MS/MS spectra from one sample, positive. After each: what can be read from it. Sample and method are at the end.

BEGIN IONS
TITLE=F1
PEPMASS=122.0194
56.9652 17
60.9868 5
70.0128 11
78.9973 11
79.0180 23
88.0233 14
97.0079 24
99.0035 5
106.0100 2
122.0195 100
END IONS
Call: Unassigned. Eluted at 386 s.

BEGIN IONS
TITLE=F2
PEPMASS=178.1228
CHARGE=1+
58.0657 22 C3H8N+
67.0017 3
83.1075 3
91.0545 52 C7H7+ (C4H9NO lost)
119.0493 41 C8H7O+ (C3H9N lost)
178.1230 100 C11H16NO+ precursor
END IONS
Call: Likely formula C11H15NO ([M+H]+, ion C11H16NO+). Eluted at 387 s.

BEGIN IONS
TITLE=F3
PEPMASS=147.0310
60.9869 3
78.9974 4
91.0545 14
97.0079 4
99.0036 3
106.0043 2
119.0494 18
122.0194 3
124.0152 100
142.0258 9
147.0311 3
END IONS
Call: Not annotated. Eluted at 387 s.

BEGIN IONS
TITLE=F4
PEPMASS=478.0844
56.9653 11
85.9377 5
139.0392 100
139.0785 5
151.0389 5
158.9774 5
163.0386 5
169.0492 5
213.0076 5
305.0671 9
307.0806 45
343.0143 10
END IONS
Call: No confident match or formula. Eluted at 363 s.

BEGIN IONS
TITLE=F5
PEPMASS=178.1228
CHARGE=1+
58.0656 20 C3H8N+
59.0734 3
91.0545 52 C7H7+ (C4H9NO lost)
119.0494 44 C8H7O+ (C3H9N lost)
178.1230 100 C11H16NO+ precursor
END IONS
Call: The ion is C11H16NO+. Eluted at 370 s.
Possible structures for C11H16NO [M]+ (probability): (3-formylphenyl)methyl-trimethylazanium, C[N+](C)(C)Cc1cccc(C=O)c1, p=0.34 | (2-formylphenyl)methyl-trimethylazanium, C[N+](C)(C)Cc1ccccc1C=O, p=0.27 | trimethyl(phenacyl)azanium, C[N+](C)(C)CC(=O)c1ccccc1, p=0.16 | (4-formylphenyl)methyl-trimethylazanium, C[N+](C)(C)Cc1ccc(C=O)cc1, p=0.04 | not listed, p=0.19

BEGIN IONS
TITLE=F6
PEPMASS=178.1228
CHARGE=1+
58.0656 21 C3H8N+
59.0734 2
88.0218 1
91.0544 50 C7H7+ (C4H9NO lost)
119.0494 45 C8H7O+ (C3H9N lost)
178.1230 100 C11H16NO+ precursor
END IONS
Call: The ion is C11H16NO+. Eluted at 378 s.
Possible structures for C11H16NO [M]+ (probability): (3-formylphenyl)methyl-trimethylazanium, C[N+](C)(C)Cc1cccc(C=O)c1, p=0.34 | (2-formylphenyl)methyl-trimethylazanium, C[N+](C)(C)Cc1ccccc1C=O, p=0.27 | trimethyl(phenacyl)azanium, C[N+](C)(C)CC(=O)c1ccccc1, p=0.16 | (4-formylphenyl)methyl-trimethylazanium, C[N+](C)(C)Cc1ccc(C=O)cc1, p=0.04 | not listed, p=0.19

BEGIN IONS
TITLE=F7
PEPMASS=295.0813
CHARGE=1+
68.9973 5 C3HO2+
69.0339 3
82.9818 3
83.0496 5 C5H7O+
123.0441 14 C7H7O2+
127.0387 6 C6H7O3+
139.0391 100 C7H7O3+
151.0393 7 C8H7O3+
163.0389 33 C9H7O3+
165.0547 5 C9H9O3+
181.0502 5 C9H9O4+
189.0544 5 C11H9O3+
190.0615 4
203.0703 5 C12H11O3+ (C2H4O4 lost)
207.0649 34 C11H11O4+ (C3H4O3 lost)
215.0690 5
231.0650 6 C13H11O4+ (CH2O2 + H2O lost)
233.0806 14 C13H13O4+ (CH2O3 lost)
249.0751 5
259.0606 16 C14H11O5+ (2 H2O lost)
277.0712 64 C14H13O6+ (H2O lost)
295.0825 24 C14H15O7+ precursor
END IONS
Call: Likely formula C14H14O7 ([M+H]+, ion C14H15O7+). Eluted at 393 s.

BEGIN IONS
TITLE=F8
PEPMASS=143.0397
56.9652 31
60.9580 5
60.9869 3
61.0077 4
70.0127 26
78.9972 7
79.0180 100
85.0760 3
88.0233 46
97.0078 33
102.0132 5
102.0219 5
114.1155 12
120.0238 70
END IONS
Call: Unassigned. Eluted at 390 s.

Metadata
Organism or sample type: Camellia sinensis
Instrument: Thermo Q-Exactive Focus
Sample metadata: time: 3 years storage; treatment: Fuzhuan brick tea; material: dark tea leaves; factory: Shaanxi Jingyang Bai Fu Brick Tea Co. Ltd
Title: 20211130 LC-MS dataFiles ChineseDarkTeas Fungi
